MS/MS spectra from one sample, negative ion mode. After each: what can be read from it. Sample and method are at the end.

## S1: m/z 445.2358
strong (>30%): 277.2169 [C18H29O2-]
medium (5-30%): 445.2357 [C22H38O7P- precursor] 278.2206 78.9589 [O3P-]
weak (<5%): 185.0218 [C4H10O6P-] 110.9854 [CH4O4P-]
What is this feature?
Ion C22H38O7P-, likely [M-H]- of C22H39O7P; structure open. CE 27.5.
Structure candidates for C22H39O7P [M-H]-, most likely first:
- CCC=CCC=CCC=CCCCCCCCC(=O)OCC(O)COP(=O)(O)OC (in silico): 13%
- CCC=CCC=CCC=CCCCCCCCC(=O)OC(CO)COP(=O)(O)OC (in silico): 4%
- something else: 83%

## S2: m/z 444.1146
strong (>30%): 444.1144 [C18H22NO12- precursor] 150.0559 [C8H8NO2-] 106.0662 [C7H8N-]
medium (5-30%): 400.1245 [C17H22NO10- (CO2 lost)] 267.0720 [C9H15O9-] 249.0614 [C9H13O8-] 194.0456 [C9H8NO4-] 113.0246 [C5H5O3-] 85.0295 [C4H5O2-] 75.0087 [C2H3O3-] 71.0138 [C3H3O2-] 59.0138 [C2H3O2-]
weak (<5%): 99.0086 [C4H3O3-]
Annotation?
Ion C18H22NO12-, likely [M-H]- of C18H23NO12; structure open. Likely class: Organooxygen compounds. CE 27.5.

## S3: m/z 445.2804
strong (>30%): 59.0138 [C2H3O2-]
medium (5-30%): 311.2225 [C18H31O4-]
Which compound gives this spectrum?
Tentative composition C23H41O8-. CE 27.5.

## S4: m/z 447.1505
strong (>30%): 59.0138 [C2H3O2-]
medium (5-30%): 183.0661 [C9H11O4-] 168.0428 153.0193 [C7H5O4-] 89.0244 [C3H5O3-] 71.0138 [C3H3O2-] 61.9883
weak (<5%): 387.2014 113.0245 [C5H5O3-] 101.0244 [C4H5O3-]
Annotation?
Composition C19H27O12-; not identified further. CE 27.5.

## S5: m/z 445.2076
strong (>30%): 205.1232 [C13H17O2-] 161.0455 [C6H9O5-] 71.0138 [C3H3O2-] 59.0138 [C2H3O2-]
medium (5-30%): 206.1265 203.1076 [C13H15O2-] 177.1282 [C12H17O-] 153.0922 [C9H13O2-] 113.0245 [C5H5O3-] 101.0245 [C4H5O3-] 85.0295 [C4H5O2-] 73.0294 [C3H5O2-]
weak (<5%): 159.0299 [C6H7O5-] 88.9881 [C2HO4-]
Annotation?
Composition C21H33O10-; not identified further. CE 27.5.

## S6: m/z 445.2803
strong (>30%): 293.2121 [C18H29O3-] 59.0138 [C2H3O2-]
medium (5-30%): 113.0975 [C7H13O-]
weak (<5%): 294.2147
Annotation?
Formula only (level 4): ion C23H41O8-; adduct uncertain. CE 27.5.

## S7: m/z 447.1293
strong (>30%): 285.0403 [C15H9O6-] 284.0324 [C15H8O6-•] 243.0657 [C14H11O4-] 242.0583 [C14H10O4-•] 152.0114 [C7H4O4-•] 151.0036 135.0087 125.0244 [C6H5O3-] 107.0138 69.0345 [C4H5O-] 59.0137 [C2H3O2-]
medium (5-30%): 177.0191 [C9H5O4-] 161.0461 [C6H9O5-] 123.0089 108.0218 [C6H4O2-•] 101.0243 [C4H5O3-] 97.0294 [C5H5O2-] 96.9601 95.0138 [C5H3O2-] 79.0188 [C5H3O-] 71.0138 [C3H3O2-] 61.9883
What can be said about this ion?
Composition C22H23O10-; not identified further. Likely class: Organooxygen compounds. CE 27.5.

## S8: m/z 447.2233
strong (>30%): 59.0138 [C2H3O2-]
medium (5-30%): 387.2021 [C19H31O8- (C2H4O2 lost)] 285.0402 284.0325 161.0455 [C6H9O5-] 113.0244 [C5H5O3-] 101.0244 [C4H5O3-] 89.0244 [C3H5O3-] 71.0138 [C3H3O2-]
weak (<5%): 85.0294 [C4H5O2-]
Which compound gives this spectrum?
Composition C21H35O10-; not identified further. Likely class: Prenol lipids. CE 27.5.

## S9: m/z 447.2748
strong (>30%): 285.0401 284.0323 223.1339 [C13H19O3-] 61.9883
medium (5-30%): 211.1340 [C12H19O3-] 205.1229 [C13H17O2-] 195.1388 [C12H19O2-] 78.9590 59.0138 [C2H3O2-]
weak (<5%): 286.0436 224.1370 167.1082 [C10H15O2-]
What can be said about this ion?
Composition C26H39O6-; not identified further. CE 27.5.

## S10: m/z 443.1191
strong (>30%): 443.1193 [C19H23O12- precursor] 267.0717 [C9H15O9-] 249.0614 [C9H13O8-] 193.0504 [C10H9O4-] 134.0374 [C8H6O2-•] 113.0245 [C5H5O3-]
medium (5-30%): 175.0400 [C10H7O3-] 160.0163 149.0606 [C9H9O2-] 117.0347 [C8H5O-] 99.0087 [C4H3O3-] 95.0139 [C5H3O2-] 89.0243 [C3H5O3-] 87.0087 [C3H3O3-] 85.0294 [C4H5O2-] 75.0087 [C2H3O3-] 72.9930 [C2HO3-] 71.0138 [C3H3O2-] 59.0138 [C2H3O2-]
weak (<5%): 425.1067 135.0462 [C8H7O2-] 117.0195 [C4H5O4-]
Identity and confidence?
Composition C19H23O12-; not identified further. Likely class: Organooxygen compounds. CE 27.5.

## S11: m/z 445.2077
strong (>30%): 59.0138 [C2H3O2-]
medium (5-30%): 179.0561 [C6H11O6-] 119.0349 [C4H7O4-] 113.0244 [C5H5O3-] 101.0244 [C4H5O3-] 89.0244 [C3H5O3-] 71.0138 [C3H3O2-]
What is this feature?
Ion C21H33O10-, likely [M-H]- of C21H34O10; structure open. CE 27.5.
Structure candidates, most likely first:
- CC(C=CC1(O)C(C)(C)CC(OC2OC(CO)C(O)C(O)C2O)CC1(C)O)=CC(=O)O as [M-H]-: 5%
- CC(=O)C=CC=C1C(C)(C)CC(OC2OC(CO)C(O)C(O)C2O)CC1(C)O as [M+HCOO]-: 4%
- CC(=CCC(COC1OC(CO)C(O)C(O)C1O)C(C)C(=O)O)CC1CC(C)C(=O)O1 as [M-H]-: 3%
- something else: 88%

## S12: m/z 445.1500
strong (>30%): 283.0609 [C16H11O5-] 268.0374 [C15H8O5-•] 241.0869 [C15H13O3-]
medium (5-30%): 284.0642 225.0555 [C14H9O3-]
weak (<5%): 269.0407 226.0623
Identity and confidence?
Composition C23H25O9-; not identified further. CE 27.5.

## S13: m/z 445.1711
strong (>30%): 167.0712 [C9H11O3-] 99.0452 [C5H7O2-] 59.0138 [C2H3O2-] 57.0345 [C3H5O-]
medium (5-30%): 445.1724 [C20H29O11- precursor] 323.1489 227.0924 [C11H15O5-] 209.0653 152.0478 [C8H8O3-•] 137.0245 [C7H5O3-] 125.0244 [C6H5O3-] 101.0244 [C4H5O3-] 89.0245 [C3H5O3-] 88.9880 [C2HO4-] 81.0346 [C5H5O-] 71.0137 [C3H3O2-] 61.9883
weak (<5%): 212.0688 209.1180 [C12H17O3-]
What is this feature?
Composition C20H29O11-; not identified further. CE 27.5.

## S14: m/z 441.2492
strong (>30%): 289.1808 [C18H25O3-] 59.0138 [C2H3O2-]
medium (5-30%): 307.1912 [C18H27O4-]
weak (<5%): 290.1840
Best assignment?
Tentative composition C23H37O8-. CE 27.5.

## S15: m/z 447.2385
strong (>30%): 447.2383 [C25H35O7- precursor] 163.0400 [C9H7O3-] 145.0294 [C9H5O2-] 119.0503 [C8H7O-]
medium (5-30%): 301.2019 [C16H29O5-] 285.0396 284.0323 283.1918 [C16H27O4-] 265.1800 221.1902 211.1335 [C12H19O3-] 161.0243 [C9H5O3-] 135.0453 [C8H7O2-] 133.0294 [C8H5O2-] 117.0346 [C8H5O-] 61.9883 59.0138 [C2H3O2-]
Annotation?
Ion C25H35O7-, likely [M-H]- of C25H36O7; structure open. CE 27.5.

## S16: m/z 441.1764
strong (>30%): 121.0295 [C7H5O2-] 59.0138 [C2H3O2-]
Annotation?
Tentative composition C21H29O10-. CE 27.5.

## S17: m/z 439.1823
strong (>30%): 439.1817 [C18H31O12- precursor] 85.0295 [C4H5O2-]
medium (5-30%): 113.0245 [C5H5O3-] 101.0244 [C4H5O3-] 99.0089 [C4H3O3-] 87.0088 [C3H3O3-] 75.0087 [C2H3O3-] 71.0138 [C3H3O2-] 61.9883 59.0138 [C2H3O2-] 57.0344 [C3H5O-]
weak (<5%): 263.1491 175.0254 165.0556 150.0320 115.0037 96.9601 95.0138 [C5H3O2-] 89.0242 [C3H5O3-] 83.0139 [C4H3O2-] 73.0295 [C3H5O2-] 72.9930 [C2HO3-]
Identity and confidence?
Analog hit: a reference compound | CC1(C)C2CC(OC3OC(COC4OCC(O)(CO)C4O)C(O)C(O)C3O)C1(C)CC2O | [M+HCOO]- | delta -70.0419 | -C4H6O. Ion C18H31O12-, neutral C17H30O10. The formula is firmer than the structure. CE 27.5.

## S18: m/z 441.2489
strong (>30%): 59.0138 [C2H3O2-]
Best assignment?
Composition C23H37O8-; not identified further. CE 27.5.

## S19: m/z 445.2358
strong (>30%): 277.2172 [C18H29O2-]
medium (5-30%): 445.2358 [C22H38O7P- precursor] 278.2206 167.0114 [C4H8O5P-] 110.9853 [CH4O4P-] 78.9590 [O3P-]
weak (<5%): 185.0218 [C4H10O6P-]
Best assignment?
Ion C22H38O7P-, likely [M-H]- of C22H39O7P; structure open. Likely class: Glycerophospholipids. CE 27.5.
Structure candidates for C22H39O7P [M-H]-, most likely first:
- CCC=CCC=CCC=CCCCCCCCC(=O)OCC(O)COP(=O)(O)OC (in silico): 13%
- CCC=CCC=CCC=CCCCCCCCC(=O)OC(CO)COP(=O)(O)OC (in silico): 4%
- something else: 83%

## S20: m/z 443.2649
strong (>30%): 59.0138 [C2H3O2-]
weak (<5%): 61.9882
Annotation?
Composition C23H39O8-; not identified further. CE 27.5.

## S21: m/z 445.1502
strong (>30%): 283.0609 [C16H11O5-] 268.0374 [C15H8O5-•] 241.0868 [C15H13O3-] 225.0555 [C14H9O3-]
medium (5-30%): 284.0641 242.0900 226.0626 59.0138 [C2H3O2-]
weak (<5%): 269.0410
Identity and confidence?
Composition C23H25O9-; not identified further. CE 27.5.

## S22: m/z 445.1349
strong (>30%): 445.1348 [C19H25O12- precursor] 85.0295 [C4H5O2-]
medium (5-30%): 113.0245 [C5H5O3-] 101.0244 [C4H5O3-] 99.0087 [C4H3O3-] 87.0088 [C3H3O3-] 75.0087 [C2H3O3-] 71.0138 [C3H3O2-] 59.0138 [C2H3O2-]
weak (<5%): 269.1029 [C13H17O6-] 175.0246 [C6H7O6-] 161.0456 [C6H9O5-] 157.0142 [C6H5O5-] 115.0034 [C4H3O4-] 112.0168 95.0139 [C5H3O2-] 89.0244 [C3H5O3-] 83.0141 [C4H3O2-] 73.0295 [C3H5O2-] 72.9931 [C2HO3-] 57.0345 [C3H5O-]
Which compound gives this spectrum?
Ion C19H25O12-, likely [M-H]- of C19H26O12; structure open. Likely class: Organooxygen compounds. CE 27.5.

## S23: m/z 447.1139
strong (>30%): 141.0193 [C6H5O4-] 111.0088 [C5H3O3-] 57.0345 [C3H5O-]
medium (5-30%): 281.0875 [C10H17O9-] 263.0769 [C10H15O8-] 184.0614 166.0508 161.0452 [C6H9O5-] 125.0244 [C6H5O3-] 124.0404 113.0243 [C5H5O3-] 112.0407 101.0243 [C4H5O3-] 99.0451 [C5H7O2-] 96.9600 95.0139 [C5H3O2-] 85.0294 [C4H5O2-] 83.0140 [C4H3O2-] 71.0138 [C3H3O2-] 59.0138 [C2H3O2-]
weak (<5%): 195.0665 [C10H11O4-] 89.0243 [C3H5O3-]
What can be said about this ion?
Ion C18H23O13-, likely [M-H]- of C18H24O13; structure open. CE 27.5.

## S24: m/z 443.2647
strong (>30%): 59.0138 [C2H3O2-]
medium (5-30%): 309.2068 [C18H29O4-]
Best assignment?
Composition C23H39O8-; not identified further. CE 27.5.

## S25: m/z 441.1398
strong (>30%): 379.1395 [C19H23O8- (CH2O3 lost)] 339.1080 [C16H19O8-] 297.0977 [C14H17O7-] 179.0712 [C10H11O3-] 164.0478 [C9H8O3-•] 149.0243 [C8H5O3-] 57.0345 [C3H5O-]
medium (5-30%): 441.1339 223.0616 [C11H11O5-] 208.0376 121.0295 [C7H5O2-] 101.0244 [C4H5O3-] 99.0452 [C5H7O2-] 96.9601 81.0345 [C5H5O-] 59.0137 [C2H3O2-]
weak (<5%): 340.1102 180.0747
What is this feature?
Ion C20H25O11-, likely [M-H]- of C20H26O11; structure open. CE 27.5.

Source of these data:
Organism listed for the study: Robinia pseudoacacia
Instrument: Q Exactive
Dataset: Reference metabolome of Robinia pseudoacacia, several tissues, redundant spectra removed
